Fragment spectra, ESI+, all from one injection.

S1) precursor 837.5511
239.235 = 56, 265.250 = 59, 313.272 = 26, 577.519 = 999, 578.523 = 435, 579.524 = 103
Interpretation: Likely formula C43H81O13P ([M+H]+, ion C43H82O13P+). Likely class: Glycerophospholipids. Estimated probability 0.99. Observed at 10.8 min.
Peak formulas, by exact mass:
- 265.250 = C18H33O+
- 239.235 = C16H31O+

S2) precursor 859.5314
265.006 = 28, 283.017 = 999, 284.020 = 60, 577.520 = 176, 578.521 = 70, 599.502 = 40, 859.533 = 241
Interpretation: Likely formula C43H81O13P ([M+Na]+, ion C43H81NaO13P+). Likely class: Glycerophospholipids. Estimated probability 0.97. Observed at 10.9 min.

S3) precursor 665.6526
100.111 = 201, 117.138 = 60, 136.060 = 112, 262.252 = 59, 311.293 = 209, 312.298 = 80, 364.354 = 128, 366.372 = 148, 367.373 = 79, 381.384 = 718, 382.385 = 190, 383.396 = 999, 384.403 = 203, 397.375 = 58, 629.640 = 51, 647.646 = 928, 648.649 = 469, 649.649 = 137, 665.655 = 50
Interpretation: Likely formula C42H84N2O3 ([M+H]+, ion C42H85N2O3+). Estimated probability 0.99. Observed at 11.3 min.
Ranked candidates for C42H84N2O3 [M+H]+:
- CCCCCCCCCCCCCCCCCC(=O)NCCCCCCNC(=O)CCCCCCCCCCC(O)CCCCCC (in silico) (0.19)
- other (0.81)
Peak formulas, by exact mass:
- 665.655 = C42H85N2O3+ (precursor)
- 647.646 = C42H83N2O2+ loss of H2O
- 397.375 = C24H49N2O2+
- 383.396 = C24H51N2O+
- 381.384 = C24H49N2O+
- 366.372 = C24H48NO+
- 364.354 = C24H46NO+
- 311.293 = C20H39O2+
- 262.252 = C18H32N+
- 117.138 = C6H17N2+
- 100.111 = C6H14N+

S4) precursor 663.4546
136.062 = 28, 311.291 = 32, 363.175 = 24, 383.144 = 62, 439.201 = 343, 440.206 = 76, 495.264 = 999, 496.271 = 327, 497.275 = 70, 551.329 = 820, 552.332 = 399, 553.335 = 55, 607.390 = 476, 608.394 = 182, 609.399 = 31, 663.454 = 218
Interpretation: Best ion formula, uncertain: C42H64O4P+. Another ion of the same compound would help confirm this. Estimated probability 0.80. Observed at 11.8 min.
Peak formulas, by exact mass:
- 663.454 = C42H64O4P+ (precursor)
- 607.390 = C38H56O4P+ loss of C4H8
- 551.329 = C34H48O4P+ loss of C8H16
- 495.264 = C30H40O4P+ loss of C12H24
- 439.201 = C26H32O4P+

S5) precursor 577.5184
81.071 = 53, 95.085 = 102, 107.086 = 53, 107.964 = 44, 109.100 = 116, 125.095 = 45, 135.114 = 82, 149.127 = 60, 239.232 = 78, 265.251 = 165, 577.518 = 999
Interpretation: Likely formula C37H70O5 ([M+H-H2O]+, ion C37H69O4+). Likely class: Glycerolipids. Estimated probability 0.94. Observed at 13.1 min.
Peak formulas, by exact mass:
- 577.518 = C37H69O4+ (precursor)
- 265.251 = C18H33O+
- 239.232 = C16H31O+
- 135.114 = C10H15+
- 125.095 = C8H13O+
- 109.100 = C8H13+
- 107.086 = C8H11+
- 95.085 = C7H11+

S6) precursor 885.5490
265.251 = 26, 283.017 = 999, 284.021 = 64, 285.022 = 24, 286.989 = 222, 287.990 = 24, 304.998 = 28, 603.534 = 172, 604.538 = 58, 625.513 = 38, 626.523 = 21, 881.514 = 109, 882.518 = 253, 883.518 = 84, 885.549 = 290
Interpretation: Likely formula C45H83O13P ([M+Na]+, ion C45H83NaO13P+). Likely class: Glycerophospholipids. Estimated probability 0.93. Observed at 13.1 min.

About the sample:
Source given for the study: food metagenome
MS platform: maXis
Preparation in this study: Standard ethanol extraction of food; C18 reversed-phase UHPLC; Bruker maXis Impact qTOF, positive polarity LC-MS/MS.
Extract: ethanol
Method: C18 UHPLC, positive mode, maXis Impact
Material: Original Beef Jerkey
Dataset: GFOP - Food - plate25 complex mixed
Accession: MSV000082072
